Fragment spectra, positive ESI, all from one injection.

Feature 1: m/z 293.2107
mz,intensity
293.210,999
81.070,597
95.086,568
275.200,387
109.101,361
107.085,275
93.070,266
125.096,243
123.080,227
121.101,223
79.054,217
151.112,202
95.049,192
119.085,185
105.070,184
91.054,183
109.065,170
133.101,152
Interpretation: Composition C18H29O3+; not identified further. Likely class: Fatty Acyls. Confidence 1.00. RT = 13.3 min.
Assigned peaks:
293.210 = C18H29O3+ (precursor)
275.200 = C18H27O2+
151.112 = C10H15O+
133.101 = C10H13+
125.096 = C8H13O+
123.080 = C8H11O+
121.101 = C9H13+
119.085 = C9H11+
109.101 = C8H13+
109.065 = C7H9O+
107.085 = C8H11+
105.070 = C8H9+
95.086 = C7H11+
95.049 = C6H7O+
93.070 = C7H9+
91.054 = C7H7+
81.070 = C6H9+
79.054 = C6H7+

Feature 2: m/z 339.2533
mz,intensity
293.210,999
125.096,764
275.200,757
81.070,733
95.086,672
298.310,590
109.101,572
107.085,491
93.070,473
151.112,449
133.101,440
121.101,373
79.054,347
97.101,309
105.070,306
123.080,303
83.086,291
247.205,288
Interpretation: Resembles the [M+H-H2O]+ spectrum of FA 18:2;O3 (m/z 311.2217); the precursor differs by +C2H4. That gives C20H35O4+. The formula is firmer than the structure. RT = 13.3 min.
Assigned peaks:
293.210 = C18H29O3+
275.200 = C18H27O2+
151.112 = C10H15O+
133.101 = C10H13+
125.096 = C8H13O+
123.080 = C8H11O+
121.101 = C9H13+
109.101 = C8H13+
107.085 = C8H11+
105.070 = C8H9+
97.101 = C7H13+
95.086 = C7H11+
93.070 = C7H9+
83.086 = C6H11+
81.070 = C6H9+
79.054 = C6H7+

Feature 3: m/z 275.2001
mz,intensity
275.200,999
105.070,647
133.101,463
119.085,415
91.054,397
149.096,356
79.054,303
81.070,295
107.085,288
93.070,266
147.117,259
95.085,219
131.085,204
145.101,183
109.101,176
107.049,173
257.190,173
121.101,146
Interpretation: Composition C18H27O2+; not identified further. Confidence 1.00. RT = 13.3 min.
Assigned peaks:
275.200 = C18H27O2+ (precursor)
257.190 = C18H25O+
149.096 = C10H13O+
147.117 = C11H15+
145.101 = C11H13+
133.101 = C10H13+
131.085 = C10H11+
121.101 = C9H13+
119.085 = C9H11+
109.101 = C8H13+
107.085 = C8H11+
107.049 = C7H7O+
105.070 = C8H9+
95.085 = C7H11+
93.070 = C7H9+
91.054 = C7H7+
81.070 = C6H9+
79.054 = C6H7+

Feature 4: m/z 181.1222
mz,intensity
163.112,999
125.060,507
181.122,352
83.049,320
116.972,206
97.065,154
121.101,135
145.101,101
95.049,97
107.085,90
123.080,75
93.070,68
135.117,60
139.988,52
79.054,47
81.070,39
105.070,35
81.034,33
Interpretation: Likely formula C11H16O2 ([M+H]+, ion C11H17O2+). Confidence 0.95. RT = 13.4 min.
Possible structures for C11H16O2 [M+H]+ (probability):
3-methyl-1-(7-oxabicyclo[2.2.1]heptan-2-yl)but-2-en-1-one, CC(C)=CC(=O)C1CC2CCC1O2 10%
2,2-dimethyl-5,6,7,8-tetrahydro-3H-chromen-4-one, CC1(C)CC(=O)C2=C(CCCC2)O1 6%
CC(C)=CC(=O)CC1CCCC1=O (in silico) 3%
not listed 81%
Assigned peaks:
181.122 = C11H17O2+ (precursor)
163.112 = C11H15O+
145.101 = C11H13+
135.117 = C10H15+
125.060 = C7H9O2+
123.080 = C8H11O+
121.101 = C9H13+
107.085 = C8H11+
97.065 = C6H9O+
95.049 = C6H7O+
93.070 = C7H9+
83.049 = C5H7O+
79.054 = C6H7+

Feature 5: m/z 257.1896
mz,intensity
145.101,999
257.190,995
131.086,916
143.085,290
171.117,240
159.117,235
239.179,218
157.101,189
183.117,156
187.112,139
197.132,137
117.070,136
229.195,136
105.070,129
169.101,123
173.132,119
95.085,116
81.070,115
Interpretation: Composition C18H25O+; not identified further. Confidence 1.00. RT = 13.4 min.
Assigned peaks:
257.190 = C18H25O+ (precursor)
239.179 = C18H23+
229.195 = C17H25+
197.132 = C15H17+
187.112 = C13H15O+
183.117 = C14H15+
173.132 = C13H17+
171.117 = C13H15+
169.101 = C13H13+
159.117 = C12H15+
157.101 = C12H13+
145.101 = C11H13+
143.085 = C11H11+
131.086 = C10H11+
117.070 = C9H9+
105.070 = C8H9+
95.085 = C7H11+
81.070 = C6H9+

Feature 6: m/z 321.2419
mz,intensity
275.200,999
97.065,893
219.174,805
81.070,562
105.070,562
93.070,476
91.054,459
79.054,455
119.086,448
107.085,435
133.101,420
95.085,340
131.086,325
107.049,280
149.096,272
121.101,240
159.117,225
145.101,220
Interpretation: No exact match. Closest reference: FA 18:2;O3 ([M+H-2H2O]+ 293.2111), shifted by +28.0313 (+C2H4). Ion formula C20H33O3+. Reads as C2H4 more (chain two carbons longer, or two methyls). The formula is firmer than the structure. RT = 13.4 min.
Assigned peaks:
275.200 = C18H27O2+
159.117 = C12H15+
149.096 = C10H13O+
145.101 = C11H13+
133.101 = C10H13+
131.086 = C10H11+
121.101 = C9H13+
119.086 = C9H11+
107.085 = C8H11+
107.049 = C7H7O+
105.070 = C8H9+
97.065 = C6H9O+
95.085 = C7H11+
93.070 = C7H9+
91.054 = C7H7+
81.070 = C6H9+
79.054 = C6H7+

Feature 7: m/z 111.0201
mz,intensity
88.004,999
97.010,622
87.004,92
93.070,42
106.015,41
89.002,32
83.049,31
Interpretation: Not annotated. RT = 13.4 min

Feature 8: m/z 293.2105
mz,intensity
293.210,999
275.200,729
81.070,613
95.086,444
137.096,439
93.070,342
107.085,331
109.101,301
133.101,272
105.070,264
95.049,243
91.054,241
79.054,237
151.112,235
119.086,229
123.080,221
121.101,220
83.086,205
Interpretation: Composition C18H29O3+; not identified further. Confidence 1.00. RT = 13.5 min.
Assigned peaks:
293.210 = C18H29O3+ (precursor)
275.200 = C18H27O2+
151.112 = C10H15O+
137.096 = C9H13O+
133.101 = C10H13+
123.080 = C8H11O+
121.101 = C9H13+
119.086 = C9H11+
109.101 = C8H13+
107.085 = C8H11+
105.070 = C8H9+
95.086 = C7H11+
95.049 = C6H7O+
93.070 = C7H9+
91.054 = C7H7+
83.086 = C6H11+
81.070 = C6H9+
79.054 = C6H7+

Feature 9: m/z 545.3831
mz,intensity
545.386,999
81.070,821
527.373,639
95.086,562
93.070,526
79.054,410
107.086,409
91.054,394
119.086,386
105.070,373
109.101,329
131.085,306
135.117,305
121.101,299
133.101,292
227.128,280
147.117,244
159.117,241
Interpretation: Composition C33H53O6+; not identified further. Confidence 0.94. RT = 13.5 min.
Assigned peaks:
545.386 = C33H53O6+ (precursor)
527.373 = C33H51O5+
227.128 = C12H19O4+
159.117 = C12H15+
147.117 = C11H15+
135.117 = C10H15+
133.101 = C10H13+
131.085 = C10H11+
121.101 = C9H13+
119.086 = C9H11+
109.101 = C8H13+
107.086 = C8H11+
105.070 = C8H9+
95.086 = C7H11+
93.070 = C7H9+
91.054 = C7H7+
81.070 = C6H9+
79.054 = C6H7+

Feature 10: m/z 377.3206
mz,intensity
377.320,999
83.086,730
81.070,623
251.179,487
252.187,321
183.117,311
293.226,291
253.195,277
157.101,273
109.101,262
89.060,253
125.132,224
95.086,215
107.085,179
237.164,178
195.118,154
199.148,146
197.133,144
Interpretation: Composition C28H41+; not identified further. Confidence 0.94. RT = 13.6 min.
Possible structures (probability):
CC(C)C(C)C=CC(C)C1CCC2C3=CC=C4C=CCCC4(C)C3=CCC21C as [M+H]+ 10%
1alpha-hydroxyvitamin D2, C=C1C(=CC=C2CCCC3(C)C2CCC3C(C)C=CC(C)C(C)C)CC(O)CC1O as [M+H-2H2O]+ 3%
not listed 87%
Assigned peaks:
377.320 = C28H41+ (precursor)
293.226 = C22H29+
253.195 = C19H25+
252.187 = C19H24+•
251.179 = C19H23+
237.164 = C18H21+
199.148 = C15H19+
197.133 = C15H17+
183.117 = C14H15+
157.101 = C12H13+
125.132 = C9H17+
109.101 = C8H13+
107.085 = C8H11+
95.086 = C7H11+
83.086 = C6H11+
81.070 = C6H9+

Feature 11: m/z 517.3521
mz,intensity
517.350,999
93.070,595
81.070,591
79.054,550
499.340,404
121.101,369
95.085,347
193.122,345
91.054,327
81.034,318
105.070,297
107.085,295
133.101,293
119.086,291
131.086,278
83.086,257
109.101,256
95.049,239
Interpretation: Composition C31H49O6+; not identified further. Confidence 0.98. RT = 13.6 min.
Assigned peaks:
517.350 = C31H49O6+ (precursor)
499.340 = C31H47O5+
193.122 = C12H17O2+
133.101 = C10H13+
131.086 = C10H11+
121.101 = C9H13+
119.086 = C9H11+
109.101 = C8H13+
107.085 = C8H11+
105.070 = C8H9+
95.085 = C7H11+
95.049 = C6H7O+
93.070 = C7H9+
91.054 = C7H7+
83.086 = C6H11+
81.070 = C6H9+
81.034 = C5H5O+
79.054 = C6H7+

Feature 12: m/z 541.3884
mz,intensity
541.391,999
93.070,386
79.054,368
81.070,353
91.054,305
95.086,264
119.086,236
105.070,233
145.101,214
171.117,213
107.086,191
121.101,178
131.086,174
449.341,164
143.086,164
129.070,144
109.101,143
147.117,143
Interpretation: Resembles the [M+H-H2O]+ spectrum of Alisol F 24-acetate (CC(=O)OC(C1CC(C)C2=C3CC(O)C4C5(C)CCC(=O)C(C)(C)C5CCC4(C)C3(C)CC2O1)C(C)(C)O, m/z 513.3575); the precursor differs by +C2H4. That gives C34H53O5+. The scaffold is a hypothesis. RT = 13.6 min.
Assigned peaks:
541.391 = C34H53O5+ (precursor)
171.117 = C13H15+
147.117 = C11H15+
145.101 = C11H13+
143.086 = C11H11+
131.086 = C10H11+
121.101 = C9H13+
119.086 = C9H11+
109.101 = C8H13+
107.086 = C8H11+
105.070 = C8H9+
95.086 = C7H11+
93.070 = C7H9+
91.054 = C7H7+
81.070 = C6H9+
79.054 = C6H7+

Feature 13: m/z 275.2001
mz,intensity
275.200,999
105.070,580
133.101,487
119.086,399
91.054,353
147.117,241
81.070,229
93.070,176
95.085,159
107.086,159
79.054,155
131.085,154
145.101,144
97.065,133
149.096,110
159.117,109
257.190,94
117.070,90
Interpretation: Composition C18H27O2+; not identified further. Confidence 1.00. RT = 13.7 min.
Assigned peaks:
275.200 = C18H27O2+ (precursor)
257.190 = C18H25O+
159.117 = C12H15+
149.096 = C10H13O+
147.117 = C11H15+
145.101 = C11H13+
133.101 = C10H13+
131.085 = C10H11+
119.086 = C9H11+
117.070 = C9H9+
107.086 = C8H11+
105.070 = C8H9+
97.065 = C6H9O+
95.085 = C7H11+
93.070 = C7H9+
91.054 = C7H7+
81.070 = C6H9+
79.054 = C6H7+

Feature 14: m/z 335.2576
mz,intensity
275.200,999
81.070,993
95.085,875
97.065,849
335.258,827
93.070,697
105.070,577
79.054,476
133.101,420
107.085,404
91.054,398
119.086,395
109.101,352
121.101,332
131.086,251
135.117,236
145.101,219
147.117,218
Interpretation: Composition C21H35O3+; not identified further. Confidence 1.00. RT = 13.7 min.
Assigned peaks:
335.258 = C21H35O3+ (precursor)
275.200 = C18H27O2+
147.117 = C11H15+
145.101 = C11H13+
135.117 = C10H15+
133.101 = C10H13+
131.086 = C10H11+
121.101 = C9H13+
119.086 = C9H11+
109.101 = C8H13+
107.085 = C8H11+
105.070 = C8H9+
97.065 = C6H9O+
95.085 = C7H11+
93.070 = C7H9+
91.054 = C7H7+
81.070 = C6H9+
79.054 = C6H7+

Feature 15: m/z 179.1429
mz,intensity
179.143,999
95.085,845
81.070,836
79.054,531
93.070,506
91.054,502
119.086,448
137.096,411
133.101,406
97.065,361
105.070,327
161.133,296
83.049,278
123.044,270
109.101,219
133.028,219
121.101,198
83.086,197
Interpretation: Composition C12H19O+; not identified further. Confidence 1.00. RT = 13.7 min.
Assigned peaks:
179.143 = C12H19O+ (precursor)
161.133 = C12H17+
137.096 = C9H13O+
133.101 = C10H13+
121.101 = C9H13+
119.086 = C9H11+
109.101 = C8H13+
105.070 = C8H9+
97.065 = C6H9O+
95.085 = C7H11+
93.070 = C7H9+
91.054 = C7H7+
83.086 = C6H11+
83.049 = C5H7O+
81.070 = C6H9+
79.054 = C6H7+

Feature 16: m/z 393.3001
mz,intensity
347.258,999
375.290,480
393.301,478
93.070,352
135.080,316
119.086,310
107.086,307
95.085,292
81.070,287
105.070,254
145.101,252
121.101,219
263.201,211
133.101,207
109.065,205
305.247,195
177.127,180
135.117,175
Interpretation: Tentative composition C24H41O4+. Confidence 0.86. RT = 13.8 min.
Assigned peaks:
393.301 = C24H41O4+ (precursor)
375.290 = C24H39O3+
347.258 = C22H35O3+
305.247 = C20H33O2+
263.201 = C17H27O2+
177.127 = C12H17O+
145.101 = C11H13+
135.117 = C10H15+
135.080 = C9H11O+
133.101 = C10H13+
121.101 = C9H13+
119.086 = C9H11+
109.065 = C7H9O+
107.086 = C8H11+
105.070 = C8H9+
95.085 = C7H11+
93.070 = C7H9+
81.070 = C6H9+

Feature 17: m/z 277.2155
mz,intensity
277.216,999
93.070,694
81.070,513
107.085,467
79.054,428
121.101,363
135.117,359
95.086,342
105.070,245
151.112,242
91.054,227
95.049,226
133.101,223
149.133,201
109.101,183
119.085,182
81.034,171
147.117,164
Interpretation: Composition C18H29O2+; not identified further. Confidence 1.00. RT = 13.8 min.
Assigned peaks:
277.216 = C18H29O2+ (precursor)
151.112 = C10H15O+
149.133 = C11H17+
147.117 = C11H15+
135.117 = C10H15+
133.101 = C10H13+
121.101 = C9H13+
119.085 = C9H11+
109.101 = C8H13+
107.085 = C8H11+
105.070 = C8H9+
95.086 = C7H11+
95.049 = C6H7O+
93.070 = C7H9+
91.054 = C7H7+
81.070 = C6H9+
81.034 = C5H5O+
79.054 = C6H7+

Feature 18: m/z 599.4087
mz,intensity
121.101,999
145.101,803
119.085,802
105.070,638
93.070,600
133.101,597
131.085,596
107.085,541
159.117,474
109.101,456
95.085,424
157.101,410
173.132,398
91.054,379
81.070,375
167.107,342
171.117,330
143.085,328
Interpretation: Composition C40H55O4+; not identified further. Confidence 0.94. RT = 13.8 min.
Assigned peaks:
173.132 = C13H17+
171.117 = C13H15+
167.107 = C10H15O2+
159.117 = C12H15+
157.101 = C12H13+
145.101 = C11H13+
143.085 = C11H11+
133.101 = C10H13+
131.085 = C10H11+
121.101 = C9H13+
119.085 = C9H11+
109.101 = C8H13+
107.085 = C8H11+
105.070 = C8H9+
95.085 = C7H11+
93.070 = C7H9+
91.054 = C7H7+
81.070 = C6H9+

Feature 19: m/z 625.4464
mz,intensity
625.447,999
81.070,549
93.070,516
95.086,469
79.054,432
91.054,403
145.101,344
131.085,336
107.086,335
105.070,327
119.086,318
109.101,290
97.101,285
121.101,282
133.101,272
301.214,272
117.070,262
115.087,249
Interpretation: Formula only (level 4): C39H60O6, [M+H]+. RT = 13.9 min.
Assigned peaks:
625.447 = C39H61O6+ (precursor)
145.101 = C11H13+
133.101 = C10H13+
131.085 = C10H11+
121.101 = C9H13+
119.086 = C9H11+
117.070 = C9H9+
109.101 = C8H13+
107.086 = C8H11+
105.070 = C8H9+
97.101 = C7H13+
95.086 = C7H11+
93.070 = C7H9+
91.054 = C7H7+
81.070 = C6H9+
79.054 = C6H7+

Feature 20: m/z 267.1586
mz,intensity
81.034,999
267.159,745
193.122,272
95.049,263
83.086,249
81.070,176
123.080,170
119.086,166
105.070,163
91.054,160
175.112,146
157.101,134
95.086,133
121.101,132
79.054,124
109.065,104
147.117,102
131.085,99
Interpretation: Composition C15H23O4+; not identified further. Confidence 0.99. RT = 14.0 min.
Assigned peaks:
267.159 = C15H23O4+ (precursor)
193.122 = C12H17O2+
175.112 = C12H15O+
157.101 = C12H13+
147.117 = C11H15+
131.085 = C10H11+
123.080 = C8H11O+
121.101 = C9H13+
119.086 = C9H11+
109.065 = C7H9O+
105.070 = C8H9+
95.086 = C7H11+
95.049 = C6H7O+
91.054 = C7H7+
83.086 = C6H11+
81.070 = C6H9+
81.034 = C5H5O+
79.054 = C6H7+

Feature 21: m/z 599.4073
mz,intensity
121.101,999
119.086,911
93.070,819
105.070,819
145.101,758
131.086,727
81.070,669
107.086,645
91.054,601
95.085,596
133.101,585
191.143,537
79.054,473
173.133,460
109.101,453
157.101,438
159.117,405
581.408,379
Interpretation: Composition C40H55O4+; not identified further. Likely class: Prenol lipids. Confidence 0.94. RT = 14.1 min.
Assigned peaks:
191.143 = C13H19O+
173.133 = C13H17+
159.117 = C12H15+
157.101 = C12H13+
145.101 = C11H13+
133.101 = C10H13+
131.086 = C10H11+
121.101 = C9H13+
119.086 = C9H11+
109.101 = C8H13+
107.086 = C8H11+
105.070 = C8H9+
95.085 = C7H11+
93.070 = C7H9+
91.054 = C7H7+
81.070 = C6H9+
79.054 = C6H7+

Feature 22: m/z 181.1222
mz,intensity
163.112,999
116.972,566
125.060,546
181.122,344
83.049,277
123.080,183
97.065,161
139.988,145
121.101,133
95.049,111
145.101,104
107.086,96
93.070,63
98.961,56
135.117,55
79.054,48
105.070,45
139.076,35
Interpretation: Likely formula C11H16O2 ([M+H]+, ion C11H17O2+). Confidence 0.94. RT = 14.2 min.
Possible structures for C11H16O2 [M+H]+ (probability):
3-methyl-1-(7-oxabicyclo[2.2.1]heptan-2-yl)but-2-en-1-one, CC(C)=CC(=O)C1CC2CCC1O2 10%
2,2-dimethyl-5,6,7,8-tetrahydro-3H-chromen-4-one, CC1(C)CC(=O)C2=C(CCCC2)O1 6%
CC(C)=CC(=O)CC1CCCC1=O (in silico) 3%
not listed 81%
Assigned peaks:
181.122 = C11H17O2+ (precursor)
163.112 = C11H15O+
145.101 = C11H13+
135.117 = C10H15+
125.060 = C7H9O2+
123.080 = C8H11O+
121.101 = C9H13+
107.086 = C8H11+
105.070 = C8H9+
97.065 = C6H9O+
95.049 = C6H7O+
93.070 = C7H9+
83.049 = C5H7O+
79.054 = C6H7+

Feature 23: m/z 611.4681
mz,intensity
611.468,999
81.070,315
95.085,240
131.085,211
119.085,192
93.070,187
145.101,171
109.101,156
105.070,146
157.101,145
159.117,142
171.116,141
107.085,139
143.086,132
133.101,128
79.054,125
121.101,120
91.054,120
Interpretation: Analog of DG 36:6; mass difference -2.0157, -H2. That gives C39H62O5 ([M+H]+). The formula is firmer than the structure. RT = 14.2 min.
Assigned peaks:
611.468 = C39H63O5+ (precursor)
171.116 = C13H15+
159.117 = C12H15+
157.101 = C12H13+
145.101 = C11H13+
143.086 = C11H11+
133.101 = C10H13+
131.085 = C10H11+
121.101 = C9H13+
119.085 = C9H11+
109.101 = C8H13+
107.085 = C8H11+
105.070 = C8H9+
95.085 = C7H11+
93.070 = C7H9+
91.054 = C7H7+
81.070 = C6H9+
79.054 = C6H7+

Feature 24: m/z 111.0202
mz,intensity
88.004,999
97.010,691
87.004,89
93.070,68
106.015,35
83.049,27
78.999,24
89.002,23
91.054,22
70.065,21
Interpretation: No annotation. RT = 14.3 min

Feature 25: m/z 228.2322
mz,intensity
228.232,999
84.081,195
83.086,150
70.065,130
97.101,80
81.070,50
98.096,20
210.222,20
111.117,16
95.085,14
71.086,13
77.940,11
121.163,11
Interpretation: Likely formula C14H29NO ([M+H]+, ion C14H30NO+). Confidence 0.97. RT = 14.3 min.
Possible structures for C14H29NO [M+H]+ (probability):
N-tetradecylidenehydroxylamine, CCCCCCCCCCCCCC=NO 15%
not listed 85%
Assigned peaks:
228.232 = C14H30NO+ (precursor)
210.222 = C14H28N+
111.117 = C8H15+
98.096 = C6H12N+
97.101 = C7H13+
95.085 = C7H11+
84.081 = C5H10N+
83.086 = C6H11+
81.070 = C6H9+
71.086 = C5H11+
70.065 = C4H8N+

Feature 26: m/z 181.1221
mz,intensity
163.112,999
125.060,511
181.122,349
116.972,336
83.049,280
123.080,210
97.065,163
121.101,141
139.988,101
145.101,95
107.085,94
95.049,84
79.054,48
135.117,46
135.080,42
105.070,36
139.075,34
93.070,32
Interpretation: Likely formula C11H16O2 ([M+H]+, ion C11H17O2+). Confidence 0.94. RT = 14.4 min.
Possible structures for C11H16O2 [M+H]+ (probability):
3-methyl-1-(7-oxabicyclo[2.2.1]heptan-2-yl)but-2-en-1-one, CC(C)=CC(=O)C1CC2CCC1O2 10%
2,2-dimethyl-5,6,7,8-tetrahydro-3H-chromen-4-one, CC1(C)CC(=O)C2=C(CCCC2)O1 6%
CC(C)=CC(=O)CC1CCCC1=O (in silico) 3%
not listed 81%
Assigned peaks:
181.122 = C11H17O2+ (precursor)
163.112 = C11H15O+
145.101 = C11H13+
135.117 = C10H15+
135.080 = C9H11O+
125.060 = C7H9O2+
123.080 = C8H11O+
121.101 = C9H13+
107.085 = C8H11+
97.065 = C6H9O+
95.049 = C6H7O+
83.049 = C5H7O+
79.054 = C6H7+

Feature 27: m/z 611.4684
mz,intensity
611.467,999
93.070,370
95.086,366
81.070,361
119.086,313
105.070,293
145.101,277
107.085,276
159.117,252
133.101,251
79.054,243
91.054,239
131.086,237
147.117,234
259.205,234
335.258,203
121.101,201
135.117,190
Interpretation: Composition C39H63O5+; not identified further. Confidence 0.99. RT = 14.5 min.
Assigned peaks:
611.467 = C39H63O5+ (precursor)
335.258 = C21H35O3+
259.205 = C18H27O+
159.117 = C12H15+
147.117 = C11H15+
145.101 = C11H13+
135.117 = C10H15+
133.101 = C10H13+
131.086 = C10H11+
121.101 = C9H13+
119.086 = C9H11+
107.085 = C8H11+
105.070 = C8H9+
95.086 = C7H11+
93.070 = C7H9+
91.054 = C7H7+
81.070 = C6H9+
79.054 = C6H7+

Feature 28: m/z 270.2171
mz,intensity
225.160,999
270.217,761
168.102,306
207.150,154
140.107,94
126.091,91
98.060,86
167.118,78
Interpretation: Likely formula C14H27N3O2 ([M+H]+, ion C14H28N3O2+). Confidence 0.90. RT = 14.6 min.
Assigned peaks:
270.217 = C14H28N3O2+ (precursor)
225.160 = C12H21N2O2+
207.150 = C12H19N2O+
168.102 = C9H14NO2+
167.118 = C9H15N2O+
140.107 = C8H14NO+
126.091 = C7H12NO+
98.060 = C5H8NO+

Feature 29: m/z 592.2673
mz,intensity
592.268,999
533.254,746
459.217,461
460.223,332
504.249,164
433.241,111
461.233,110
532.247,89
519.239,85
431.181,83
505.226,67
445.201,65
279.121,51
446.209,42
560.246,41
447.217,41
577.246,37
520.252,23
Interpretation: Unknown. RT = 14.7 min

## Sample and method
Organism: Solanum lycopersicum
Mass spectrometer: Q Exactive
Material: Leaves
Extract: methanol-water (1:1)
Method: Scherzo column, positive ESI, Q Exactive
Title: Tomato Endophyte Positive Mode
Tags: Tomato, Endophyte
